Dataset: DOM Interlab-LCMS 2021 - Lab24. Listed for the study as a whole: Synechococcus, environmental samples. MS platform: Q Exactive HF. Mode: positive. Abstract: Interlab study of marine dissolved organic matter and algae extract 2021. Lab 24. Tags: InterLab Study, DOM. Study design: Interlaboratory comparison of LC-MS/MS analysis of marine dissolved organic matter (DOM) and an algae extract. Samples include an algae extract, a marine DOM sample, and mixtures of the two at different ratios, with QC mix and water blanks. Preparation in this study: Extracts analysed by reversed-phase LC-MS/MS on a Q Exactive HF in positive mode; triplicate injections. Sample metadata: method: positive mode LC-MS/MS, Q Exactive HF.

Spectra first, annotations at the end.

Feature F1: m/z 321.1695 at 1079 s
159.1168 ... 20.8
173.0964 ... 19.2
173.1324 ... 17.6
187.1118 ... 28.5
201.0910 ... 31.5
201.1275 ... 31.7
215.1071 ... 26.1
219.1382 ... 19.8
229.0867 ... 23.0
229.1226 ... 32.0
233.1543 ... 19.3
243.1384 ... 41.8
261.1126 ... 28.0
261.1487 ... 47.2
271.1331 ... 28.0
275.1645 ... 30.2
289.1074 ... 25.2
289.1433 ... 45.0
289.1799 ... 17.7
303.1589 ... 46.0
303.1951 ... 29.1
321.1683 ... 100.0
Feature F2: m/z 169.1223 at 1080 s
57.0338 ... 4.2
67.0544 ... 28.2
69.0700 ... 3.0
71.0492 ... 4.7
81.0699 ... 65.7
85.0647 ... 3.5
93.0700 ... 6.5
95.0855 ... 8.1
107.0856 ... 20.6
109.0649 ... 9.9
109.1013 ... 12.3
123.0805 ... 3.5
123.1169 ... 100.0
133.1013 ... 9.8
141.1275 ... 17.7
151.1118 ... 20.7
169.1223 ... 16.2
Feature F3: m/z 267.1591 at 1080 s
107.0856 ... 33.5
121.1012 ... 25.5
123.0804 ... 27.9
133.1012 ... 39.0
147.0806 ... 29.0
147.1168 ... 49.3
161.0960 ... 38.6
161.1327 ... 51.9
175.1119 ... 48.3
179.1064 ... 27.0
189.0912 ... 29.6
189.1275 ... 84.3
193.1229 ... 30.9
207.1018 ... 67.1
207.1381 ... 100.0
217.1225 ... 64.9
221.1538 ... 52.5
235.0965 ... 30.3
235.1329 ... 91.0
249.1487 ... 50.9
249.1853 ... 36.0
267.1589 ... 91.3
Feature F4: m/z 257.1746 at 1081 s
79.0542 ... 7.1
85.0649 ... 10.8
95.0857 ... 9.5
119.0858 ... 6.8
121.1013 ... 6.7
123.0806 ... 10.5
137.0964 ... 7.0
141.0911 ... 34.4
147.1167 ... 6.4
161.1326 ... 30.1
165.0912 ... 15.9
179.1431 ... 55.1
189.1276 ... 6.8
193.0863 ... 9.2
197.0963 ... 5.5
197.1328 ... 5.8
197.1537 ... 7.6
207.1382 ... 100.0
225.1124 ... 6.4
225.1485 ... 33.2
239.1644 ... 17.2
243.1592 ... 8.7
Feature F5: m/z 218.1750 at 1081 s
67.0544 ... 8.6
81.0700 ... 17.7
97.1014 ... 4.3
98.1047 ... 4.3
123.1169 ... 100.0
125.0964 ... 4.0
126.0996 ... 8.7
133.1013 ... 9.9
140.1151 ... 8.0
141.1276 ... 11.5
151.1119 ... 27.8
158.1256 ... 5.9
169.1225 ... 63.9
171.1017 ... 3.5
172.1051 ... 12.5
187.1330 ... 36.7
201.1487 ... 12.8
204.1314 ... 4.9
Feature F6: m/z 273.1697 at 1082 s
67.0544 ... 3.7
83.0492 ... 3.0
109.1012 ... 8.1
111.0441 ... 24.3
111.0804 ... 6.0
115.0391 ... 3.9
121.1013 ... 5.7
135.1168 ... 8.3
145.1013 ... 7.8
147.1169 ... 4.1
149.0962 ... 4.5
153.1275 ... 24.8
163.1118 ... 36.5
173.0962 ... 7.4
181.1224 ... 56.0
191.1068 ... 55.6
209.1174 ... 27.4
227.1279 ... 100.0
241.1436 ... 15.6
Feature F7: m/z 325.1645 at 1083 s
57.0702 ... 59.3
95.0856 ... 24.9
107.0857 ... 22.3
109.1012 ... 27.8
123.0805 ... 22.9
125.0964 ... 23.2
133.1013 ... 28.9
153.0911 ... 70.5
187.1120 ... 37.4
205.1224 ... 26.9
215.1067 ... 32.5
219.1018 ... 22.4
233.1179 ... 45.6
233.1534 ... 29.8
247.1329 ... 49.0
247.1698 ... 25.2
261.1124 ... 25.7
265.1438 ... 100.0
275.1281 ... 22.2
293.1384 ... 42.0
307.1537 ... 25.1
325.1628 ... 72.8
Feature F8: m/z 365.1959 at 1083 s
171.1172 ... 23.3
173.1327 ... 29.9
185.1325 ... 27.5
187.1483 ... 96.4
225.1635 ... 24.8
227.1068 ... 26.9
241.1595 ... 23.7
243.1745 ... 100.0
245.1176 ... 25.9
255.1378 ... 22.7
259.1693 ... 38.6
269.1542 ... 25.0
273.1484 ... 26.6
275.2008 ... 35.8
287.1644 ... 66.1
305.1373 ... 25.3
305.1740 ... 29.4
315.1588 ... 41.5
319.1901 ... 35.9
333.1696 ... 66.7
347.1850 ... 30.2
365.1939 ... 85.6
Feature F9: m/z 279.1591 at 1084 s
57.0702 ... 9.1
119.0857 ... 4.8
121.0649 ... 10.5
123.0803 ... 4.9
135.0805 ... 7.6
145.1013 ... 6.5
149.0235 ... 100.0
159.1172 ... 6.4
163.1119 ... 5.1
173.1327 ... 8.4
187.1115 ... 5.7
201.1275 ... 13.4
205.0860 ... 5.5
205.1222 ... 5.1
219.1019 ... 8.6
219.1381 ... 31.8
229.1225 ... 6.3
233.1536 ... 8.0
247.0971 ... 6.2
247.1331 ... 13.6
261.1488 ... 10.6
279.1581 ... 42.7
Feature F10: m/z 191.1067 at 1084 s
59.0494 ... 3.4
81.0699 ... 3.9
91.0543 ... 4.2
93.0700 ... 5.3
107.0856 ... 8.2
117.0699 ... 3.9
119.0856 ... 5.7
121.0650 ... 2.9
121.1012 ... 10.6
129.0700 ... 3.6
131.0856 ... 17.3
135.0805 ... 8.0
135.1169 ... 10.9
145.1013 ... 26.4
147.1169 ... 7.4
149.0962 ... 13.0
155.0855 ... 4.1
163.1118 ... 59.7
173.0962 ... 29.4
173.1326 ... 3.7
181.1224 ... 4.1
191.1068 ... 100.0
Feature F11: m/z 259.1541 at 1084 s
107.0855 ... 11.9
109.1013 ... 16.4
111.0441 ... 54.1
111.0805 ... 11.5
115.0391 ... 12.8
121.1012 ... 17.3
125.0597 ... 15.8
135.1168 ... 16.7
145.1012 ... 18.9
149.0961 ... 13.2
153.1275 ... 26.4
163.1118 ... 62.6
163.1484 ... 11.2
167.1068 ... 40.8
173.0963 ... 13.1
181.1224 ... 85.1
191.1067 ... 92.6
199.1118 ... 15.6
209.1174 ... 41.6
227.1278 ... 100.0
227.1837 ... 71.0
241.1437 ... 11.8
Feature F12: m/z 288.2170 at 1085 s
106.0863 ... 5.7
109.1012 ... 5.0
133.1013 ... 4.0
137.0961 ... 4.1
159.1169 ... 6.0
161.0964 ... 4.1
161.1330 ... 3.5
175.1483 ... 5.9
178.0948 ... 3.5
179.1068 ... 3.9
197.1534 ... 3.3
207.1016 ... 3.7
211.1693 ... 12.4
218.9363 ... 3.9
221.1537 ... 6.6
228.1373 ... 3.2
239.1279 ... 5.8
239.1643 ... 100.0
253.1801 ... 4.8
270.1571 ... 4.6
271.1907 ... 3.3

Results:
F1 (321.1695): Best ion formula, uncertain: C18H25O5+.
Peak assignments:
159.1168 = C12H15+ loss of C6H10O5
173.0964 = C12H13O+ loss of C6H12O4
173.1324 = C13H17+ loss of C5H8O5
187.1118 = C13H15O+ loss of C5H10O4
201.0910 = C13H13O2+ loss of C5H12O3
201.1275 = C14H17O+ loss of C4H8O4
215.1071 = C14H15O2+ loss of C4H10O3
219.1382 = C14H19O2+ loss of C4H6O3
229.1226 = C15H17O2+ loss of C3H8O3
233.1543 = C15H21O2+ loss of C3H4O3
243.1384 = C16H19O2+ loss of C2H6O3
261.1126 = C15H17O4+ loss of C3H8O
261.1487 = C16H21O3+ loss of C2H4O2
271.1331 = C17H19O3+ loss of CH6O2
275.1645 = C17H23O3+ loss of CH2O2
289.1433 = C17H21O4+ loss of CH4O
303.1589 = C18H23O4+ loss of H2O
321.1683 = C18H25O5+ precursor
F2 (169.1223): Composition C10H17O2+; not identified further.
Peak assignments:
57.0338 = C3H5O+ loss of C7H12O
67.0544 = C5H7+ loss of C5H10O2
71.0492 = C4H7O+ loss of C6H10O
81.0699 = C6H9+ loss of C4H8O2
93.0700 = C7H9+ loss of C3H8O2
95.0855 = C7H11+ loss of C3H6O2
107.0856 = C8H11+ loss of C2H6O2
109.0649 = C7H9O+ loss of C3H8O
109.1013 = C8H13+ loss of C2H4O2
123.1169 = C9H15+ loss of CH2O2
133.1013 = C10H13+ loss of 2 H2O
141.1275 = C9H17O+ loss of CO
151.1118 = C10H15O+ loss of H2O
169.1223 = C10H17O2+ precursor
F3 (267.1591): Composition C15H23O4+; not identified further. (p = 1.00).
Peak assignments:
107.0856 = C8H11+ loss of C7H12O4
121.1012 = C9H13+ loss of C6H10O4
123.0804 = C8H11O+ loss of C7H12O3
133.1012 = C10H13+ loss of C5H10O4
147.0806 = C10H11O+ loss of C5H12O3
147.1168 = C11H15+ loss of C4H8O4
161.0960 = C11H13O+ loss of C4H10O3
161.1327 = C12H17+ loss of C3H6O4
175.1119 = C12H15O+ loss of C3H8O3
179.1064 = C11H15O2+ loss of C4H8O2
189.0912 = C12H13O2+ loss of C3H10O2
189.1275 = C13H17O+ loss of C2H6O3
193.1229 = C12H17O2+ loss of C3H6O2
207.1018 = C12H15O3+ loss of C3H8O
207.1381 = C13H19O2+ loss of C2H4O2
217.1225 = C14H17O2+ loss of CH6O2
221.1538 = C14H21O2+ loss of CH2O2
235.1329 = C14H19O3+ loss of CH4O
249.1487 = C15H21O3+ loss of H2O
267.1589 = C15H23O4+ precursor
F4 (257.1746): Composition C14H25O4+; not identified further. (p = 1.00).
Peak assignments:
79.0542 = C6H7+ loss of C8H18O4
85.0649 = C5H9O+ loss of C9H16O3
95.0857 = C7H11+ loss of C7H14O4
119.0858 = C9H11+ loss of C5H14O4
121.1013 = C9H13+ loss of C5H12O4
123.0806 = C8H11O+ loss of C6H14O3
137.0964 = C9H13O+ loss of C5H12O3
141.0911 = C8H13O2+ loss of C6H12O2
147.1167 = C11H15+ loss of C3H10O4
161.1326 = C12H17+ loss of C2H8O4
179.1431 = C12H19O+ loss of C2H6O3
189.1276 = C13H17O+ loss of CH8O3
197.1537 = C12H21O2+ loss of C2H4O2
207.1382 = C13H19O2+ loss of CH6O2
225.1485 = C13H21O3+ loss of CH4O
239.1644 = C14H23O3+ loss of H2O
243.1592 = C13H23O4+ loss of CH2
F5 (218.1750): Composition C11H24NO3+; not identified further. (p = 1.00).
Peak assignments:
67.0544 = C5H7+ loss of C6H17NO3
81.0700 = C6H9+ loss of C5H15NO3
97.1014 = C7H13+ loss of C4H11NO3
123.1169 = C9H15+ loss of C2H9NO3
125.0964 = C8H13O+ loss of C3H11NO2
133.1013 = C10H13+ loss of CH11NO3
141.1276 = C9H17O+ loss of C2H7NO2
151.1119 = C10H15O+ loss of CH9NO2
169.1225 = C10H17O2+ loss of CH7NO
187.1330 = C10H19O3+ loss of CH5N
201.1487 = C11H21O3+ loss of NH3
F6 (273.1697): Likely formula C14H24O5 ([M+H]+, ion C14H25O5+).
Peak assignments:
109.1012 = C8H13+ loss of C6H12O5
111.0441 = C6H7O2+ loss of C8H18O3
111.0804 = C7H11O+ loss of C7H14O4
121.1013 = C9H13+ loss of C5H12O5
135.1168 = C10H15+ loss of C4H10O5
145.1013 = C11H13+ loss of C3H12O5
147.1169 = C11H15+ loss of C3H10O5
149.0962 = C10H13O+ loss of C4H12O4
153.1275 = C10H17O+ loss of C4H8O4
163.1118 = C11H15O+ loss of C3H10O4
173.0962 = C12H13O+ loss of C2H12O4
181.1224 = C11H17O2+ loss of C3H8O3
191.1068 = C12H15O2+ loss of C2H10O3
209.1174 = C12H17O3+ loss of C2H8O2
227.1279 = C12H19O4+ loss of C2H6O
241.1436 = C13H21O4+ loss of CH4O
F7 (325.1645): Composition C17H25O6+; not identified further.
Peak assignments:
57.0702 = C4H9+
95.0856 = C7H11+
107.0857 = C8H11+
109.1012 = C8H13+
123.0805 = C8H11O+
125.0964 = C8H13O+
133.1013 = C10H13+ loss of C7H12O6
153.0911 = C9H13O2+ loss of C8H12O4
187.1120 = C13H15O+ loss of C4H10O5
205.1224 = C13H17O2+ loss of C4H8O4
215.1067 = C14H15O2+ loss of C3H10O4
219.1018 = C13H15O3+ loss of C4H10O3
233.1179 = C14H17O3+ loss of C3H8O3
233.1534 = C15H21O2+ loss of C2H4O4
247.1329 = C15H19O3+ loss of C2H6O3
247.1698 = C16H23O2+ loss of CH2O4
261.1124 = C15H17O4+ loss of C2H8O2
265.1438 = C15H21O4+ loss of C2H4O2
275.1281 = C16H19O4+ loss of CH6O2
293.1384 = C16H21O5+ loss of CH4O
307.1537 = C17H23O5+ loss of H2O
325.1628 = C17H25O6+ precursor
F8 (365.1959): Likely formula C20H28O6 ([M+H]+, ion C20H29O6+).
Peak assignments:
171.1172 = C13H15+ loss of C7H14O6
173.1327 = C13H17+ loss of C7H12O6
185.1325 = C14H17+ loss of C6H12O6
187.1483 = C14H19+ loss of C6H10O6
225.1635 = C17H21+ loss of C3H8O6
241.1595 = C17H21O+ loss of C3H8O5
243.1745 = C17H23O+ loss of C3H6O5
245.1176 = C15H17O3+ loss of C5H12O3
255.1378 = C17H19O2+ loss of C3H10O4
259.1693 = C17H23O2+ loss of C3H6O4
269.1542 = C18H21O2+ loss of C2H8O4
273.1484 = C17H21O3+ loss of C3H8O3
275.2008 = C18H27O2+ loss of C2H2O4
287.1644 = C18H23O3+ loss of C2H6O3
305.1740 = C18H25O4+ loss of C2H4O2
315.1588 = C19H23O4+ loss of CH6O2
319.1901 = C19H27O4+ loss of CH2O2
333.1696 = C19H25O5+ loss of CH4O
347.1850 = C20H27O5+ loss of H2O
365.1939 = C20H29O6+ precursor
Structure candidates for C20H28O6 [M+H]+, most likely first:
COC1CC2(CCC3(CCC4OC(=O)C5(C)CCCC3(C)C45)O2)C(=O)O1 8%
Penioxalicin, C=C1CC2OC(=O)C(C)C2C(C)(CC(=O)O)C1CCC(C)=C(C)C(=O)O 3%
other 89%
F9 (279.1591): Composition C16H23O4+; not identified further. Likely class: Benzene and substituted derivatives. (p = 1.00).
Peak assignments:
57.0702 = C4H9+
119.0857 = C9H11+ loss of C7H12O4
121.0649 = C8H9O+ loss of C8H14O3
123.0803 = C8H11O+ loss of C8H12O3
135.0805 = C9H11O+ loss of C7H12O3
145.1013 = C11H13+ loss of C5H10O4
149.0235 = C8H5O3+ loss of C8H18O
159.1172 = C12H15+ loss of C4H8O4
163.1119 = C11H15O+ loss of C5H8O3
173.1327 = C13H17+ loss of C3H6O4
187.1115 = C13H15O+ loss of C3H8O3
201.1275 = C14H17O+ loss of C2H6O3
205.0860 = C12H13O3+ loss of C4H10O
205.1222 = C13H17O2+ loss of C3H6O2
219.1019 = C13H15O3+ loss of C3H8O
219.1381 = C14H19O2+ loss of C2H4O2
229.1225 = C15H17O2+ loss of CH6O2
233.1536 = C15H21O2+ loss of CH2O2
247.1331 = C15H19O3+ loss of CH4O
261.1488 = C16H21O3+ loss of H2O
279.1581 = C16H23O4+ precursor
F10 (191.1067): Composition C12H15O2+; not identified further.
Peak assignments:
59.0494 = C3H7O+ loss of C9H8O
81.0699 = C6H9+ loss of C6H6O2
91.0543 = C7H7+ loss of C5H8O2
93.0700 = C7H9+ loss of C5H6O2
107.0856 = C8H11+ loss of C4H4O2
117.0699 = C9H9+ loss of C3H6O2
119.0856 = C9H11+ loss of C3H4O2
121.0650 = C8H9O+ loss of C4H6O
121.1012 = C9H13+ loss of C3H2O2
129.0700 = C10H9+ loss of C2H6O2
131.0856 = C10H11+ loss of C2H4O2
135.0805 = C9H11O+ loss of C3H4O
135.1169 = C10H15+ loss of C2O2
145.1013 = C11H13+ loss of CH2O2
147.1169 = C11H15+ loss of CO2
149.0962 = C10H13O+ loss of C2H2O
155.0855 = C12H11+ loss of 2 H2O
163.1118 = C11H15O+ loss of CO
173.0962 = C12H13O+ loss of H2O
191.1068 = C12H15O2+ precursor
F11 (259.1541): Likely formula C13H22O5 ([M+H]+, ion C13H23O5+).
Peak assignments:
107.0855 = C8H11+ loss of C5H12O5
109.1013 = C8H13+ loss of C5H10O5
111.0441 = C6H7O2+ loss of C7H16O3
111.0805 = C7H11O+ loss of C6H12O4
115.0391 = C5H7O3+ loss of C8H16O2
121.1012 = C9H13+ loss of C4H10O5
125.0597 = C7H9O2+ loss of C6H14O3
135.1168 = C10H15+ loss of C3H8O5
145.1012 = C11H13+ loss of C2H10O5
149.0961 = C10H13O+ loss of C3H10O4
153.1275 = C10H17O+ loss of C3H6O4
163.1118 = C11H15O+ loss of C2H8O4
163.1484 = C12H19+ loss of CH4O5
167.1068 = C10H15O2+ loss of C3H8O3
173.0963 = C12H13O+ loss of CH10O4
181.1224 = C11H17O2+ loss of C2H6O3
191.1067 = C12H15O2+ loss of CH8O3
209.1174 = C12H17O3+ loss of CH6O2
227.1278 = C12H19O4+ loss of CH4O
241.1437 = C13H21O4+ loss of H2O
F12 (288.2170): Likely formula C15H26O4 ([M+NH4]+, ion C15H30NO4+).
Peak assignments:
109.1012 = C8H13+ loss of C7H17NO4
133.1013 = C10H13+ loss of C5H17NO4
137.0961 = C9H13O+ loss of C6H17NO3
159.1169 = C12H15+ loss of C3H15NO4
175.1483 = C13H19+ loss of C2H11NO4
211.1693 = C13H23O2+ loss of C2H7NO2
221.1537 = C14H21O2+ loss of CH9NO2
239.1643 = C14H23O3+ loss of CH7NO
253.1801 = C15H25O3+ loss of H2O + NH3
